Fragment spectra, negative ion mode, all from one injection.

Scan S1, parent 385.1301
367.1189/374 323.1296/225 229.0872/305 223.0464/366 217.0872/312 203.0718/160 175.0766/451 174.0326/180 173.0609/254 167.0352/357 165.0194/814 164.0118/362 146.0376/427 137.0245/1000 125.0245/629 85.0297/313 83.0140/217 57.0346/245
Peaks explained: 367.1189 C21H19O6-, 175.0766 C11H11O2-, 167.0352 C8H7O4-, 165.0194 C8H5O4-, 137.0245 C7H5O3-, 125.0245 C6H5O3-. C21H21O7-; most likely C21H22O7 as [M-H]-. No structure assigned. Energy setting: 27.5.

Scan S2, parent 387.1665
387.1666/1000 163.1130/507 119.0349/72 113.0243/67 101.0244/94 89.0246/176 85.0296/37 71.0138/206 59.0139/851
C18H27O9-; most likely C18H28O9 as [M-H]-. No structure assigned. Class: Fatty Acyls. Energy setting: 27.5.
Possible structures for C18H28O9 [M-H]- (probability): 12:4+3O fatty acyl hexoside, O=C(O)CC1CCC(=O)C1CC=CCCOC1OC(CO)C(O)C(O)C1O (0.30) | CC=CC(CC1C(=O)CCC1CC(=O)O)OC1OC(CO)C(O)C(O)C1O (0.07) | beta-Glucopyranosyl-11-hydroxyjasmonic acid, CC(C=CCC1C(=O)CCC1CC(=O)O)OC1OC(CO)C(O)C(O)C1O (0.05) | O=C(O)CC1CCC(=O)C1CC=CCCOC1C(CO)OC(O)C(O)C1O (0.04) | CCC=CCC1C(=O)CC(OC2OC(CO)C(O)C(O)C2O)C1CC(=O)O (0.04) | none of these (0.50)

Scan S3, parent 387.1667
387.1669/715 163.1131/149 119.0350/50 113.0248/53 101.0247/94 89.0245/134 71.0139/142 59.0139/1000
C18H27O9-; most likely C18H28O9 as [M-H]-. No structure assigned. Energy setting: 27.5.
Possible structures for C18H28O9 [M-H]- (probability): 12:4+3O fatty acyl hexoside, O=C(O)CC1CCC(=O)C1CC=CCCOC1OC(CO)C(O)C(O)C1O (0.30) | CC=CC(CC1C(=O)CCC1CC(=O)O)OC1OC(CO)C(O)C(O)C1O (0.07) | beta-Glucopyranosyl-11-hydroxyjasmonic acid, CC(C=CCC1C(=O)CCC1CC(=O)O)OC1OC(CO)C(O)C(O)C1O (0.05) | O=C(O)CC1CCC(=O)C1CC=CCCOC1C(CO)OC(O)C(O)C1O (0.04) | CCC=CCC1C(=O)CC(OC2OC(CO)C(O)C(O)C2O)C1CC(=O)O (0.04) | none of these (0.50)

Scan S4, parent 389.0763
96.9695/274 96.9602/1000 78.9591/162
No confident match or formula. Energy setting: 27.5.

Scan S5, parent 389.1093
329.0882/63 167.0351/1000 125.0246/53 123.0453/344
C16H21O11-; most likely C14H18O9 as [M+CH3COO]-. No structure assigned. Energy setting: 27.5.

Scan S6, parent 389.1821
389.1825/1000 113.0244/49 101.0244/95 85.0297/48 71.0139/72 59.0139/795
C18H29O9-; most likely C18H30O9 as [M-H]-. No structure assigned. Energy setting: 27.5.

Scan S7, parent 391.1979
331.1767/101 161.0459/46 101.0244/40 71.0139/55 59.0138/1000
Fragments: 331.1767 C16H27O7-, 59.0138 C2H3O2-. Ion formula C18H31O9-; adduct and structure open. Class: Fatty Acyls. Energy setting: 27.5.

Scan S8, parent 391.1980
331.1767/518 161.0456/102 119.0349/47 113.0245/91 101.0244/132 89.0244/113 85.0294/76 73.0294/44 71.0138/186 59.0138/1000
Ion formula C18H31O9-; adduct and structure open. Energy setting: 27.5.

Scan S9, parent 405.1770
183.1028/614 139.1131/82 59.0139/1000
Ion formula C18H29O10-; adduct and structure open. Energy setting: 27.5.

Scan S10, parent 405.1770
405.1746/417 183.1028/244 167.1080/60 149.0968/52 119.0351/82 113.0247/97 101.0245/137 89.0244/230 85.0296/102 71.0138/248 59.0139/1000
Fragment formulas: 183.1028 C10H15O3-, 89.0244 C3H5O3-, 71.0138 C3H3O2-, 59.0139 C2H3O2-. Ion formula C18H29O10-; adduct and structure open. Energy setting: 27.5.

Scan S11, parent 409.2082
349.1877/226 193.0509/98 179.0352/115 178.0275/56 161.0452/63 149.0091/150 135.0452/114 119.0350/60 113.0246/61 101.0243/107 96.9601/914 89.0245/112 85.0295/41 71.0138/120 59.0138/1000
Ion formula C18H33O10-; adduct and structure open. Energy setting: 27.5.

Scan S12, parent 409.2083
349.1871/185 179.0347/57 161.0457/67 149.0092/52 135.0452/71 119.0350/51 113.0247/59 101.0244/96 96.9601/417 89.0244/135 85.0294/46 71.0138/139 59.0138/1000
Assigned ions: 349.1871 C16H29O8-, 71.0138 C3H3O2-, 59.0138 C2H3O2-. Ion formula C18H33O10-; adduct and structure open. Energy setting: 27.5.

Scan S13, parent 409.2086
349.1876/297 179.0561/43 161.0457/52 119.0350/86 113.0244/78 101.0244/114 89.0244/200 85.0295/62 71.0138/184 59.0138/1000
Fragment formulas: 349.1876 C16H29O8-, 89.0244 C3H5O3-, 59.0138 C2H3O2-. Ion formula C18H33O10-; adduct and structure open. Energy setting: 27.5.

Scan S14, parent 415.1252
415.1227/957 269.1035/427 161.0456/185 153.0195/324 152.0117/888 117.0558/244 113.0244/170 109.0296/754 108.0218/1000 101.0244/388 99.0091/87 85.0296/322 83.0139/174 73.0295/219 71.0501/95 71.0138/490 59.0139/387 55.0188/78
Main product ions: 269.1035 C13H17O6-, 109.0296 C6H5O2-, 71.0138 C3H3O2-. C18H23O11-; most likely C18H24O11 as [M-H]-. No structure assigned. Energy setting: 27.5.

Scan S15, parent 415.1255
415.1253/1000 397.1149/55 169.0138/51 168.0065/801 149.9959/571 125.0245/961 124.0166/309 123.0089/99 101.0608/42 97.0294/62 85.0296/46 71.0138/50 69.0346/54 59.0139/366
C18H23O11-; most likely C18H24O11 as [M-H]-. No structure assigned. Energy setting: 27.5.

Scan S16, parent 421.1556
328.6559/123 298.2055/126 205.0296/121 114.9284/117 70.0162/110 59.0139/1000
Unknown. Energy setting: 27.5.

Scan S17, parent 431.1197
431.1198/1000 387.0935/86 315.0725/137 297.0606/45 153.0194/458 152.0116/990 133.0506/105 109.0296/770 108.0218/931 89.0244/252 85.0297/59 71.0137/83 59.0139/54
C18H23O12-; most likely C18H24O12 as [M-H]-. No structure assigned. Energy setting: 27.5.

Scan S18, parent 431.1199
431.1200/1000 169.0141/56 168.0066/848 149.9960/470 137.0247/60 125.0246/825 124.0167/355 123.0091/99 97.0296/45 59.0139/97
C18H23O12-; most likely C18H24O12 as [M-H]-. No structure assigned. Energy setting: 27.5.

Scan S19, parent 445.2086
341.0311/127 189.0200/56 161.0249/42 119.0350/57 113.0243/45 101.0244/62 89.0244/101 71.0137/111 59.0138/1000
Fragment formulas: 71.0137 C3H3O2-, 59.0138 C2H3O2-. Ion formula C21H33O10-; adduct and structure open. Energy setting: 27.5.
Possible structures (probability): CC(C=CC1(O)C(C)(C)CC(OC2OC(CO)C(O)C(O)C2O)CC1(C)O)=CC(=O)O as [M-H]- (0.05) | CC(=O)C=CC=C1C(C)(C)CC(OC2OC(CO)C(O)C(O)C2O)CC1(C)O as [M+HCOO]- (0.04) | CC(=CCC(COC1OC(CO)C(O)C(O)C1O)C(C)C(=O)O)CC1CC(C)C(=O)O1 as [M-H]- (0.03) | none of these (0.88)

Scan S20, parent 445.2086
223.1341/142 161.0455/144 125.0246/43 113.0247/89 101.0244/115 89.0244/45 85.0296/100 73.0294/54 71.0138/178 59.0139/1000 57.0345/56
Assigned ions: 161.0455 C6H9O5-, 71.0138 C3H3O2-, 59.0139 C2H3O2-. Ion formula C21H33O10-; adduct and structure open. Class: Prenol lipids. Energy setting: 27.5.

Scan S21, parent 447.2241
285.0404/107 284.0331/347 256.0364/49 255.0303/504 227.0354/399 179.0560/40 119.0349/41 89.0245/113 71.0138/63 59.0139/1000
Peaks explained: 227.0354 C13H7O4-, 89.0245 C3H5O3-, 59.0139 C2H3O2-. Ion formula C21H35O10-; adduct and structure open. Energy setting: 27.5.

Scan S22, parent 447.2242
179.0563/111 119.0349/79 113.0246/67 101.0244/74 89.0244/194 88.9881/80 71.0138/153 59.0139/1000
Ion formula C21H35O10-; adduct and structure open. Energy setting: 27.5.

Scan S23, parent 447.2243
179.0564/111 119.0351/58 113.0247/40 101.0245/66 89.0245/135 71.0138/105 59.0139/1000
Ion formula C21H35O10-; adduct and structure open. Energy setting: 27.5.

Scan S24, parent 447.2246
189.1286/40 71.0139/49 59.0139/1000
Ion formula C21H35O10-; adduct and structure open. Class: Prenol lipids. Energy setting: 27.5.

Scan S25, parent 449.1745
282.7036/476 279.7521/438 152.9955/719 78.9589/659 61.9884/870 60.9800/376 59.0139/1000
No annotation. Energy setting: 27.5.

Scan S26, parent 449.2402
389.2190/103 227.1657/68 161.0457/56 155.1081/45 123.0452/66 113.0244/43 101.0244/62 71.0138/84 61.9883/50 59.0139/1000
Ion formula C21H37O10-; adduct and structure open. Energy setting: 27.5.
Possible structures for C19H34O8 [M+CH3COO]- (probability): 7-Megastigmene-3,6,9-triol 9-glucoside, CC(C=CC1(O)C(C)CC(O)CC1(C)C)OC1OC(CO)C(O)C(O)C1O (0.09) | Rehmaionoside B, CC(O)C=CC1(O)C(C)(C)CCCC1(C)OC1OC(CO)C(O)C(O)C1O (0.04) | none of these (0.87)

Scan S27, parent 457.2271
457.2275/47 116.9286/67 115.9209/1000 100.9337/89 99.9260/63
No confident match or formula. Energy setting: 27.5.

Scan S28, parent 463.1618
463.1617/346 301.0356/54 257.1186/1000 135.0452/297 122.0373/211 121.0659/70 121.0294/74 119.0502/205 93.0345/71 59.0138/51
C23H27O10-; most likely C23H28O10 as [M-H]-. No structure assigned. Energy setting: 27.5.

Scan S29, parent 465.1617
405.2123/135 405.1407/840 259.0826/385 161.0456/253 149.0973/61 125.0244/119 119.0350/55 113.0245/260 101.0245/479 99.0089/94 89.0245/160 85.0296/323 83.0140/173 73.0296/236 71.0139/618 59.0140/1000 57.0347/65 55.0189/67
Ion formula C19H29O13-; adduct and structure open. Energy setting: 27.5.

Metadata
Organism listed for the study: Cercis glabra
Acquired on: Q Exactive
Data set: Reference metabolome of Cercis glabra, several tissues, redundant spectra removed
